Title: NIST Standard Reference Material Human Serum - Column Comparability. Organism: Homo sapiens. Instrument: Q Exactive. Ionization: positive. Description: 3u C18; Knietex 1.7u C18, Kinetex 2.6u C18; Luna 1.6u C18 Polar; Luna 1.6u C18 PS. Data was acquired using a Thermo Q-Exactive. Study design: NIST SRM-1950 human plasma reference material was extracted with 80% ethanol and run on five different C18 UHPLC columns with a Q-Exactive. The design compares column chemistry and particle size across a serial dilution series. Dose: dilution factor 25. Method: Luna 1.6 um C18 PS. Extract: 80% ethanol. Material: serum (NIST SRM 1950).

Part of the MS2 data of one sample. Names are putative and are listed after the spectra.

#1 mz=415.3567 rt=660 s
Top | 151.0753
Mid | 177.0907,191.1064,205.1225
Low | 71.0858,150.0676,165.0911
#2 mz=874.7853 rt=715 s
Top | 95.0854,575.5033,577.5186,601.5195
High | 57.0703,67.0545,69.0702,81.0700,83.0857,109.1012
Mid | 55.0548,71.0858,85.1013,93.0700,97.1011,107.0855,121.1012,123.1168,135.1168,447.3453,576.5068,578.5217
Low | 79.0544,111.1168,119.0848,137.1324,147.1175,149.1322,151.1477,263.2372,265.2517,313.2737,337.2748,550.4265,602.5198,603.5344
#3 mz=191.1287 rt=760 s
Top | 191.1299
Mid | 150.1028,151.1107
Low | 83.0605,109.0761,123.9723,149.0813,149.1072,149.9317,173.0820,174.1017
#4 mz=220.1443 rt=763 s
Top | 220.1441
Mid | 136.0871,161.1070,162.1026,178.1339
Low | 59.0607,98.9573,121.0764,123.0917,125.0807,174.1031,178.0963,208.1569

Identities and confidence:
1 (415.3567): Ion formula C28H47O2+; adduct and structure open.
Peak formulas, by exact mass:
205.1225: C13H17O2+
191.1064: C12H15O2+
177.0907: C11H13O2+
165.0911: C10H13O2+
151.0753: C9H11O2+
71.0858: C5H11+
2 (874.7853): Level 3: TG 52:3 | C55H100O6 | [M+NH4]+.
Peak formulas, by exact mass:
603.5344: C39H71O4+
601.5195: C39H69O4+
577.5186: C37H69O4+
575.5033: C37H67O4+
447.3453: C28H47O4+
337.2748: C21H37O3+
313.2737: C19H37O3+
265.2517: C18H33O+
263.2372: C18H31O+
151.1477: C11H19+
149.1322: C11H17+
147.1175: C11H15+
137.1324: C10H17+
135.1168: C10H15+
123.1168: C9H15+
121.1012: C9H13+
119.0848: C9H11+
111.1168: C8H15+
109.1012: C8H13+
107.0855: C8H11+
97.1011: C7H13+
95.0854: C7H11+
93.0700: C7H9+
85.1013: C6H13+
83.0857: C6H11+
81.0700: C6H9+
79.0544: C6H7+
71.0858: C5H11+
69.0702: C5H9+
67.0545: C5H7+
57.0703: C4H9+
55.0548: C4H7+
3 (191.1287): Best ion formula, uncertain: C10H15N4+.
Peak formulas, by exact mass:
191.1299: precursor
174.1017: C10H12N3+ loss of NH3
151.1107: C8H13N3+•
150.1028: C8H12N3+ loss of C2H3N
149.1072: C9H13N2+ loss of CH2N2
149.0813: C7H9N4+ loss of C3H6
109.0761: C6H9N2+ loss of C4H6N2
83.0605: C4H7N2+
4 (220.1443): Ion formula C12H18N3O+; adduct and structure open.
Peak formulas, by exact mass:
220.1441: precursor
178.1339: C10H16N3+ loss of C2H2O
174.1031: C10H12N3+ loss of C2H6O
162.1026: C9H12N3+ loss of C3H6O
161.1070: C10H13N2+ loss of C2H5NO
136.0871: C7H10N3+ loss of C5H8O
123.0917: C7H11N2+ loss of C5H7NO
121.0764: C7H9N2+ loss of C5H9NO
59.0607: C2H7N2+
